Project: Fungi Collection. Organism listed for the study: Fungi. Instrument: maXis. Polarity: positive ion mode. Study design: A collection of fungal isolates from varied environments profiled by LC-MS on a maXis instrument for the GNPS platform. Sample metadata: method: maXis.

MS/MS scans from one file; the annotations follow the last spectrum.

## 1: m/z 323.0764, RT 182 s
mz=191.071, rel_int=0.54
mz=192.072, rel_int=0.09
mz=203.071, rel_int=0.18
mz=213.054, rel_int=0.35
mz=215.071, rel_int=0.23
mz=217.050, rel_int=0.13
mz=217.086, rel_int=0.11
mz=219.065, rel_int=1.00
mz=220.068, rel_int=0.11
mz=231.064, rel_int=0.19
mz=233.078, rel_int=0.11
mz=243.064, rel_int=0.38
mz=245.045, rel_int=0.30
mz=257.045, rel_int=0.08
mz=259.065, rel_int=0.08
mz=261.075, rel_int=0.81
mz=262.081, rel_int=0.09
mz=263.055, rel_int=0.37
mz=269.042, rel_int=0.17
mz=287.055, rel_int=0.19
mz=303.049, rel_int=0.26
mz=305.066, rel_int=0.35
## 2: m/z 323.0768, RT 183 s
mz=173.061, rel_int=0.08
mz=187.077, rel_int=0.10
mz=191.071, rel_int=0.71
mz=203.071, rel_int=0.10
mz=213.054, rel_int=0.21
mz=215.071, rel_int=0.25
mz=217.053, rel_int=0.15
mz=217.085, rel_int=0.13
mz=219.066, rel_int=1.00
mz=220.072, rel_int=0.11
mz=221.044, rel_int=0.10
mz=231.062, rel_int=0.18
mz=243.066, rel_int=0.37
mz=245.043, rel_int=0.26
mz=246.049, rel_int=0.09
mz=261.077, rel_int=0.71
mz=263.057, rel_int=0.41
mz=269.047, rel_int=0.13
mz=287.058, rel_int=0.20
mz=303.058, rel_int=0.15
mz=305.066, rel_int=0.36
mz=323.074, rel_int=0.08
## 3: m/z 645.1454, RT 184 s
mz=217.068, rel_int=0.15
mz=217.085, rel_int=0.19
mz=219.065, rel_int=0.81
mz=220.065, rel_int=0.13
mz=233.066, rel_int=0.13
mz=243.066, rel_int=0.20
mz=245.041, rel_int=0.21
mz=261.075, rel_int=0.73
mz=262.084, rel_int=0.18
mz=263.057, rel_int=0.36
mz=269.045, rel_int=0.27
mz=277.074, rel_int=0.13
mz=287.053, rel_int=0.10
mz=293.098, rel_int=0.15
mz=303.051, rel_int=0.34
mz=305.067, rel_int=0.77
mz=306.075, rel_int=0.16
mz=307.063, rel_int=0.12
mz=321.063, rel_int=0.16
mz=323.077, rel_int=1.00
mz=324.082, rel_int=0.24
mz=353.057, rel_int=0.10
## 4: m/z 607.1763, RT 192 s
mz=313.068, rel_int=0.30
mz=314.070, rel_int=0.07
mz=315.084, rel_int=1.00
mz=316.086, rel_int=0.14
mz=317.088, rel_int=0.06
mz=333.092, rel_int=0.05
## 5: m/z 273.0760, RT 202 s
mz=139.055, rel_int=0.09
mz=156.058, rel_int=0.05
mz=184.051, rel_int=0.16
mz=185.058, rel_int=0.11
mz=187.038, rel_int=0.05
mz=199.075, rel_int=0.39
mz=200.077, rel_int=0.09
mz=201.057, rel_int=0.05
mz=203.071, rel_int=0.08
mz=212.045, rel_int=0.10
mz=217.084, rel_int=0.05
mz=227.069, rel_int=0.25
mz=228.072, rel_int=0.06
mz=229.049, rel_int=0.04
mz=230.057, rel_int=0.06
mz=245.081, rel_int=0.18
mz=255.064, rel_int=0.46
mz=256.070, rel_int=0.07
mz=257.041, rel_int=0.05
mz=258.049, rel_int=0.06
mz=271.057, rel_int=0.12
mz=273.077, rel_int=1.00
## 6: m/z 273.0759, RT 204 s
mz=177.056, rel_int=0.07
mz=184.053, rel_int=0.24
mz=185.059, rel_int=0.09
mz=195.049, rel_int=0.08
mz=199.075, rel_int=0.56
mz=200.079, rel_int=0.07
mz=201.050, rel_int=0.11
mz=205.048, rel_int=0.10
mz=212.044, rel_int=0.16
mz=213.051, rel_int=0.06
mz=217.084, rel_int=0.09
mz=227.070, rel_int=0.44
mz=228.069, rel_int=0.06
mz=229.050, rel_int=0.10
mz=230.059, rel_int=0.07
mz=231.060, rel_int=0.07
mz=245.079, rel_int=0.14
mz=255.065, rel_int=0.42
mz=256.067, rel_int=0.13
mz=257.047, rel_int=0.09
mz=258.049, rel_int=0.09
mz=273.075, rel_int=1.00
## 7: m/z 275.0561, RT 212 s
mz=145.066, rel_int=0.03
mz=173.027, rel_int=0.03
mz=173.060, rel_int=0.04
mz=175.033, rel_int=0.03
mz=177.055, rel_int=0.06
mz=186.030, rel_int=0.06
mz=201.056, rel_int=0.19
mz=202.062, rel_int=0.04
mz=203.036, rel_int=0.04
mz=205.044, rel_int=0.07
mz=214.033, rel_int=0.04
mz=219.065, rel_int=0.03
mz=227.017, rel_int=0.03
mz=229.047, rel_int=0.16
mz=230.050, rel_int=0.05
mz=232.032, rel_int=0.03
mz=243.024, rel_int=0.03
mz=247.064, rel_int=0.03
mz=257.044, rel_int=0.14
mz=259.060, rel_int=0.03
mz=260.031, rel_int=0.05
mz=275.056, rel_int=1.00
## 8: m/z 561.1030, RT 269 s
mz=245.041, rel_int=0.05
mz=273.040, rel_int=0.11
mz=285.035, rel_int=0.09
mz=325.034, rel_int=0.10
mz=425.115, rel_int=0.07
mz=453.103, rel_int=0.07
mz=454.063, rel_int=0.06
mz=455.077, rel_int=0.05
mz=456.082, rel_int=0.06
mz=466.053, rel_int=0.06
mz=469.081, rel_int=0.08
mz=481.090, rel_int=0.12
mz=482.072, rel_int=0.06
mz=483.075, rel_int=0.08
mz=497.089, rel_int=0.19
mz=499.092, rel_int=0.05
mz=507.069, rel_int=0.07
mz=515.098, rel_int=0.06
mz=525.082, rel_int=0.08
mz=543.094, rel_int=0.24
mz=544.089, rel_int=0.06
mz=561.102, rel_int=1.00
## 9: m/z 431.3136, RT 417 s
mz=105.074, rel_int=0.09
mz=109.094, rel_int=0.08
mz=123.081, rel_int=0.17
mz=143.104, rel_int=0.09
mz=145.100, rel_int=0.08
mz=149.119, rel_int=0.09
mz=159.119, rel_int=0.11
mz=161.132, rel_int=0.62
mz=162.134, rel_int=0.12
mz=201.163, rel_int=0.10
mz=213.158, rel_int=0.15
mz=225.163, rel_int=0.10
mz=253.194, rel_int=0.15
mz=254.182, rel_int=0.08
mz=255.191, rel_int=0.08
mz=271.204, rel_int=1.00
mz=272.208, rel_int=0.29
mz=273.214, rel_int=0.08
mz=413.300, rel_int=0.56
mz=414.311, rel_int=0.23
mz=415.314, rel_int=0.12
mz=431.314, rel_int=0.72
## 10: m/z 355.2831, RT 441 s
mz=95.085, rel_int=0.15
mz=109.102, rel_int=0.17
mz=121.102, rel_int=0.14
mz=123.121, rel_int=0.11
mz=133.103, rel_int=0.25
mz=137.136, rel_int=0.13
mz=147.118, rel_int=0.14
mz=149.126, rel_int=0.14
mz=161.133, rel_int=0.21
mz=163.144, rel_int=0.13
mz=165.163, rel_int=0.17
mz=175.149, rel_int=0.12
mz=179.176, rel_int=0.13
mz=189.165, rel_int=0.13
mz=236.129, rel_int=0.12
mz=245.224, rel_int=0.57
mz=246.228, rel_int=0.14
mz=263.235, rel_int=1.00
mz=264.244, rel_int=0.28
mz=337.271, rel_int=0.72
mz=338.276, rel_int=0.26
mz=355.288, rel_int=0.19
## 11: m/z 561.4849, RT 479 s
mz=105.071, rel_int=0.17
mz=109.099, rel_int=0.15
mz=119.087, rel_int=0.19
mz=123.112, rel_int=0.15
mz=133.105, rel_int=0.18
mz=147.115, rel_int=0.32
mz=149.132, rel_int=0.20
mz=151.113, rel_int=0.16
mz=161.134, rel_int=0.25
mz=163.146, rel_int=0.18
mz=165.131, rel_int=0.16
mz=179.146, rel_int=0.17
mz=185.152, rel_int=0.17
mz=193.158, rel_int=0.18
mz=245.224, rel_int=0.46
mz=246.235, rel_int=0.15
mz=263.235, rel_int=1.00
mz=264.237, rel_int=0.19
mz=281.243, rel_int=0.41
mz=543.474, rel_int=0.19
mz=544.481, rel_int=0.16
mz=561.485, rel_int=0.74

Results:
1 (323.0764): Composition C15H15O8+; not identified further.
Peaks: 191.071 C11H11O3+; 203.071 C12H11O3+; 213.054 C13H9O3+; 215.071 C13H11O3+; 217.050 C12H9O4+; 217.086 C13H13O3+; 219.065 C12H11O4+; 231.064 C13H11O4+; 243.064 C14H11O4+; 245.045 C13H9O5+; 257.045 C14H9O5+; 261.075 C14H13O5+; 263.055 C13H11O6+; 269.042 C15H9O5+; 287.055 C15H11O6+; 305.066 C15H13O7+
2 (323.0768): C15H15O8+; most likely C15H14O8 as [M+H]+. No structure assigned.
Candidates for C15H14O8 [M+H]+, with the chance of each: COc1cc(O)c(C(=O)O)c(C2=CC(=O)OC2(C)CC(=O)O)c1, p=0.32; COc1cc(O)c2c(c1)C1(CC(=O)O)OC(=O)CC1(C)OC2=O, p=0.08; COc1cc(O)c2c(c1)C(=CC(=O)O)C(C)(CC(=O)O)OC2=O, p=0.06; other, p=0.54
Peaks: 173.061 C11H9O2+; 187.077 C12H11O2+; 191.071 C11H11O3+; 203.071 C12H11O3+; 213.054 C13H9O3+; 215.071 C13H11O3+; 217.085 C13H13O3+; 219.066 C12H11O4+; 221.044 C11H9O5+; 243.066 C14H11O4+; 245.043 C13H9O5+; 261.077 C14H13O5+; 263.057 C13H11O6+; 269.047 C15H9O5+; 287.058 C15H11O6+; 305.066 C15H13O7+; 323.074 C15H15O8+ (precursor)
3 (645.1454): Composition C30H29O16+; not identified further.
Peaks: 217.068 C9H13O6+; 217.085 C13H13O3+; 219.065 C12H11O4+; 233.066 C9H13O7+; 243.066 C14H11O4+; 261.075 C14H13O5+; 263.057 C13H11O6+; 269.045 C15H9O5+; 277.074 C7H17O11+; 287.053 C15H11O6+; 293.098 C22H13O+; 303.051 C15H11O7+; 305.067 C15H13O7+; 307.063 C11H15O10+; 323.077 C15H15O8+
4 (607.1763): Composition C30H32NaO12+; not identified further.
5 (273.0760): Composition C15H13O5+; not identified further.
Peaks: 139.055 C11H7+; 185.058 C12H9O2+; 187.038 C11H7O3+; 199.075 C13H11O2+; 203.071 C12H11O3+; 217.084 C13H13O3+; 227.069 C14H11O3+; 229.049 C13H9O4+; 245.081 C14H13O4+; 255.064 C15H11O4+; 273.077 C15H13O5+ (precursor)
6 (273.0759): Composition C15H13O5+; not identified further.
Peaks: 177.056 C10H9O3+; 199.075 C13H11O2+; 205.048 C11H9O4+; 217.084 C13H13O3+; 227.070 C14H11O3+; 229.050 C13H9O4+; 245.079 C14H13O4+; 255.065 C15H11O4+; 273.075 C15H13O5+ (precursor)
7 (275.0561): Composition C14H11O6+; not identified further.
Candidates for C14H10O6 [M+H]+, with the chance of each: Swertianin, COc1cc(O)c2c(=O)c3c(O)c(O)ccc3oc2c1, p=0.07; 4-Hydroxyalternariol, Cc1cc(O)c(O)c2oc(=O)c3c(O)cc(O)cc3c12, p=0.04; other, p=0.89
Peaks: 145.066 C10H9O+; 173.060 C11H9O2+; 177.055 C10H9O3+; 201.056 C12H9O3+; 203.036 C11H7O4+; 219.065 C12H11O4+; 229.047 C13H9O4+; 257.044 C14H9O5+; 275.056 C14H11O6+ (precursor)
8 (561.1030): C29H21O12+; most likely C29H20O12 as [M+H]+. No structure assigned.
Candidates for C29H20O12 [M+H]+, with the chance of each: Alternarlactone B, COc1cc(O)c2c(c1)C1=CC(=O)C3(O)Oc4c(O)cc5oc(=O)c6c(O)cc(OC)cc6c5c4C3C1(C)OC2=O, p=0.13; Verrulactone E, COc1cc(O)c2c(c1)C1=CC(=O)C3(O)c4c(OC)cc(O)c5c(=O)oc6cc(O)c(O)c(c6c45)C3C1(C)OC2=O, p=0.10; other, p=0.77
Peaks: 273.040 C14H9O6+; 325.034 C17H9O7+; 455.077 C26H15O8+; 481.090 C28H17O8+; 483.075 C27H15O9+; 497.089 C28H17O9+; 507.069 C29H15O9+; 515.098 C28H19O10+; 525.082 C29H17O10+; 543.094 C29H19O11+; 561.102 C29H21O12+ (precursor)
9 (431.3136): C27H43O4+; most likely C27H42O4 as [M+H]+. No structure assigned. Likely class: Steroids and steroid derivatives.
Peaks: 123.081 C8H11O+; 145.100 C11H13+; 161.132 C12H17+; 201.163 C15H21+; 225.163 C17H21+; 253.194 C19H25+; 271.204 C19H27O+; 431.314 C27H43O4+ (precursor)
10 (355.2831): [M+H]+ of MG 18:2, C21H38O4.
Peaks: 95.085 C7H11+; 109.102 C8H13+; 121.102 C9H13+; 133.103 C10H13+; 147.118 C11H15+; 161.133 C12H17+; 165.163 C12H21+; 175.149 C13H19+; 189.165 C14H21+; 245.224 C18H29+; 263.235 C18H31O+; 337.271 C21H37O3+; 355.288 C21H39O4+ (precursor)
11 (561.4849): Composition C36H65O4+; not identified further.
Peaks: 105.071 C8H9+; 119.087 C9H11+; 149.132 C11H17+; 151.113 C10H15O+; 161.134 C12H17+; 163.146 C12H19+; 185.152 C11H21O2+; 193.158 C13H21O+; 245.224 C18H29+; 263.235 C18H31O+; 543.474 C36H63O3+; 561.485 C36H65O4+ (precursor)
